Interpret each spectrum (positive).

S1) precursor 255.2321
strong (>30%): 69.070 [C5H9+] 57.070 [C4H9+] 55.055 [C4H7+] 81.070 [C6H9+] 83.086 [C6H11+] 95.086 [C7H11+] 97.101 [C7H13+] 219.211 [C16H27+ (2 H2O lost)] 67.054 [C5H7+] 135.117 [C10H15+] 93.070 [C7H9+] 71.086 [C5H11+] 121.101 [C9H13+] 109.101 [C8H13+] 237.222 [C16H29O+ (H2O lost)] 107.086 [C8H11+] 130.159 149.133
Best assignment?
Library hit: 16-hydroxypalmitic acid; C16H32O3; [M+H-H2O]+; O=C(O)CCCCCCCCCCCCCCCO. Shorthand FA 16:0;O. The spectrum does not place double bonds or branches. Retention 413 s.

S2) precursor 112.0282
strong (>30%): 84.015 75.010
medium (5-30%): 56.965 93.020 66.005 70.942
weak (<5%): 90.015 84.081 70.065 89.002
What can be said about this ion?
Not annotated. Retention 423 s.

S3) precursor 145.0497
strong (>30%): 99.044 [C5H7O2+ (CH2O2 lost)] 71.049 [C4H7O+ (C2H2O3 lost)]
medium (5-30%): 127.039 [C6H7O3+ (H2O lost)] 121.966 145.050 [precursor] 122.019 57.034 [C3H5O+ (C3H4O3 lost)] 81.034 [C5H5O+ (CH2O2 + H2O lost)] 53.039 [C4H5+ (C2H4O4 lost)] 62.929 85.028 [C4H5O2+ (C2H4O2 lost)]
weak (<5%): 55.018 [C3H3O+ (C3H6O3 lost)] 89.060 [C4H9O2+ (C2O2 lost)] 103.956
Identity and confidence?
Ion formula C6H9O4+; adduct and structure open. Retention 422 s.

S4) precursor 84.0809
strong (>30%): 84.081 [precursor] 56.050 [C3H6N+ (C2H4 lost)]
weak (<5%): 67.054 [C5H7+ (NH3 lost)] 55.055 [C4H7+ (CH3N lost)]
Which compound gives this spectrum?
Ion formula C5H10N+; adduct and structure open. Retention 413 s.

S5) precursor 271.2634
strong (>30%): 271.264 [precursor] 57.070 [C4H9+]
medium (5-30%): 69.070 [C5H9+] 81.070 [C6H9+] 95.086 [C7H11+] 55.055 [C4H7+] 71.086 [C5H11+] 83.086 [C6H11+] 103.075 [C5H11O2+] 67.054 [C5H7+] 97.101 [C7H13+] 109.101 [C8H13+] 85.101 [C6H13+] 117.091 [C6H13O2+] 107.086 [C8H11+] 93.070 [C7H9+] 135.117 [C10H15+] 79.054 [C6H7+]
Identity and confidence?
C17H35O2+; most likely C17H34O2 as [M+H]+. No structure assigned. Retention 422 s.

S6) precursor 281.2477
strong (>30%): 69.070 [C5H9+] 81.070 [C6H9+] 95.086 [C7H11+] 83.086 [C6H11+] 55.055 [C4H7+] 97.101 [C7H13+] 245.227 [C18H29+ (2 H2O lost)] 67.054 [C5H7+] 263.237 [C18H31O+ (H2O lost)] 235.000 57.070 [C4H9+] 109.101 [C8H13+]
medium (5-30%): 119.086 [C9H11+] 93.070 [C7H9+] 107.086 [C8H11+] 111.117 [C8H15+] 133.101 [C10H13+] 105.070 [C8H9+]
What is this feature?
Ion formula C18H33O2+; adduct and structure open. Retention 417 s.

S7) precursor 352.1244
strong (>30%): 274.092 [C11H16NO7+ (C2H6O3 lost)] 121.029 [C7H5O2+]
medium (5-30%): 167.034 [C8H7O4+] 60.045 [C2H6NO+] 151.039 [C8H7O3+] 179.034 [C9H7O4+] 197.045 196.061 334.114 [C13H20NO9+ (H2O lost)] 214.071 [C9H12NO5+] 123.044 [C7H7O2+] 154.050 [C7H8NO3+] 232.081 316.102 112.040 [C5H6NO2+] 103.039 [C4H7O3+] 95.049 [C6H7O+] 84.044 [C4H6NO+]
Annotation?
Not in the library, but it fragments like Aceneuramic acid (CC(=O)NC(C(O)CC(=O)C(=O)O)C(O)C(O)C(O)CO) offset by +42.0106 = +C2H2O. Formula C13H21NO10, [M+H]+. The formula is firmer than the structure. Retention 414 s.

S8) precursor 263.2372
strong (>30%): 263.237 [precursor] 81.070 [C6H9+] 95.086 [C7H11+] 67.054 [C5H7+] 245.227 [C18H29+ (H2O lost)] 109.101 [C8H13+]
medium (5-30%): 93.070 [C7H9+] 79.054 [C6H7+] 91.054 [C7H7+] 133.101 [C10H13+] 119.086 [C9H11+] 107.086 [C8H11+] 121.101 [C9H13+] 105.070 [C8H9+] 57.070 [C4H9+] 147.117 [C11H15+] 55.055 [C4H7+] 69.070 [C5H9+]
Identity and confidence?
Ion formula C18H31O+; adduct and structure open. Class: Fatty Acyls. Retention 419 s.

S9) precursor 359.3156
strong (>30%): 57.070 [C4H9+] 341.305 [C21H41O3+ (H2O lost)] 95.086 [C7H11+] 71.086 [C5H11+] 81.070 [C6H9+] 67.054 [C5H7+]
medium (5-30%): 85.101 [C6H13+] 83.086 [C6H11+] 109.101 [C8H13+] 55.055 [C4H7+] 69.070 [C5H9+] 267.268 [C18H35O+ (C3H8O3 lost)] 97.101 [C7H13+] 228.950 284.978 72.081 137.133 [C10H17+] 302.986
Annotation?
C21H43O4+; most likely C21H42O4 as [M+H]+. No structure assigned. Retention 420 s.

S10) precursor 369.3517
strong (>30%): 369.352 [precursor] 147.117 [C11H15+] 81.070 [C6H9+] 95.086 [C7H11+] 161.133 [C12H17+] 109.101 [C8H13+]
medium (5-30%): 135.117 [C10H15+] 105.070 [C8H9+] 67.054 [C5H7+] 107.086 [C8H11+] 119.086 [C9H11+] 69.070 [C5H9+] 93.070 [C7H9+] 133.101 [C10H13+] 83.086 [C6H11+] 121.101 [C9H13+] 175.148 [C13H19+] 57.070 [C4H9+]
Which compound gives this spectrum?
Ion formula C27H45+; adduct and structure open. Retention 416 s.

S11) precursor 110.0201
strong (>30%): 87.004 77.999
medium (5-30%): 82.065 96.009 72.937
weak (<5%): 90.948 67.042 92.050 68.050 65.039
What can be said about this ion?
Unknown. Retention 416 s.

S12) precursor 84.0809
strong (>30%): 84.081 [precursor] 56.050 [C3H6N+ (C2H4 lost)]
weak (<5%): 55.055 [C4H7+ (CH3N lost)] 67.054 [C5H7+ (NH3 lost)]
Which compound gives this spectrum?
Ion formula C5H10N+; adduct and structure open. Retention 425 s.
Ranked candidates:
- 0.19 Prolinol, OCC1CCCN1 as [M+H-H2O]+
- 0.10 piperidin-3-ol, OC1CCCNC1 as [M+H-H2O]+
- 0.05 Tetrahydropyridine, C1=CNCCC1 as [M+H]+
- 0.66 other

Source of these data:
Species: Mus musculus
MS platform: Q Exactive
Preparation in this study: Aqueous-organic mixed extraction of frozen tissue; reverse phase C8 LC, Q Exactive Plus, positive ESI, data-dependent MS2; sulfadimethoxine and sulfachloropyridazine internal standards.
Run details: time: 12 days post infection; treatment: uninfected control; setting: 7.5 cm from anus; material: large intestine tissue; method: reverse phase C8, positive ESI, Q Exactive Plus, ddMS2; health: healthy
Project: Mice GIMap Large-Intestine Positive
